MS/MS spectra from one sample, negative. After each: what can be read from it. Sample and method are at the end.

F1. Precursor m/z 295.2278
strong (>30%): 277.2171 295.2277 [C18H31O3- precursor]
medium (5-30%): 171.1027 [C9H15O3-]
weak (<5%): 59.0137 [C2H3O2-] 172.1057 183.1025 195.1391 278.2202
[M-H]- of FA 18:2;O, C18H32O3; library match, given at the level the spectrum supports. The places of the oxygens and of any double bond are not determined. Energy setting: 27.5.

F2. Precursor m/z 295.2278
strong (>30%): 295.2277 [C18H31O3- precursor]
weak (<5%): 57.0343 [C3H5O-] 59.0138 [C2H3O2-] 61.9882 113.0974 [C7H13O-] 115.0036 133.0142 179.1438 [C12H19O-] 181.1242 [C11H17O2-] 235.0813 277.2166
Composition C18H31O3-; not identified further. Energy setting: 27.5.

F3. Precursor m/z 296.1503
strong (>30%): 208.1342 [C12H18NO2- loss of C3H4O3] 252.1240 [C13H18NO4- loss of C2H4O] 296.1505 [C15H22NO5- precursor]
medium (5-30%): 59.0139 [C2H3O2-] 82.0662 [C5H8N-] 97.0294 [C5H5O2-] 164.1444 [C11H18N-] 190.1602 [C13H20N-] 234.1497 [C14H20NO2- loss of CH2O3] 252.1608 [C14H22NO3- loss of CO2]
weak (<5%): 55.0187 [C3H3O-] 147.0453 [C9H7O2-] 165.0919 [C10H13O2-] 253.1270
Ion C15H22NO5-, likely [M-H]- of C15H23NO5; structure open. Energy setting: 27.5.
Chance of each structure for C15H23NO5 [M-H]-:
- CC(O)C1C(=O)N2C(C(=O)O)=C(C(O)C(C)(C)C)C(C)C12, p=8%
- CCCCCCC1=C(C)C(=O)N(C(C(=O)O)C(C)O)C1=O, p=4%
- none of these, p=88%

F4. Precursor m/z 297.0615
strong (>30%): 103.0037 [C3H3O4-] 121.0295 [C7H5O2-]
medium (5-30%): 59.0138 [C2H3O2-] 71.0139 [C3H3O2-] 135.0453 [C8H7O2-] 255.1236
weak (<5%): 85.0294 153.0921 163.0401 175.1130 191.1077 193.1233 237.1128 297.0618 [C13H13O8- precursor]
Ion C13H13O8-, likely [M-H]- of C13H14O8; structure open. Energy setting: 27.5.
Chance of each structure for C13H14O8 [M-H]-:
- Benzoyl glucuronide, O=C(OC1OC(C(=O)O)C(O)C(O)C1O)c1ccccc1, p=15%
- O=C(OC(=O)C1OC(O)C(O)C(O)C1O)c1ccccc1 (in silico), p=8%
- [(2S,3S,4S,5R)-2,3,4,5-tetrahydroxy-6-oxohexanoyl] benzoate, O=CC(O)C(O)C(O)C(O)C(=O)OC(=O)c1ccccc1, p=7%
- O=C(OCC1OC(O)(C(=O)O)C(O)C1O)c1ccccc1 (in silico), p=5%
- none of these, p=65%

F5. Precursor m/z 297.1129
strong (>30%): 131.0503 [C9H7O-] 147.0452 [C9H7O2-] 149.0607 [C9H9O2-] 297.1130 [C18H17O4- precursor]
medium (5-30%): 59.0138 [C2H3O2-] 93.0346 [C6H5O-] 108.0217 [C6H4O2-•] 108.0816 119.0503 [C8H7O-] 130.0424 [C9H6O-•] 203.0714 [C12H11O3- loss of C6H6O]
weak (<5%): 132.0450 148.0484 253.1324
Composition C18H17O4-; not identified further. Energy setting: 27.5.

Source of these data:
Study organism: Sedum alfredii
Instrument: Q Exactive
Title: Reference metabolome of Sedum alfredii, several tissues, redundant spectra removed
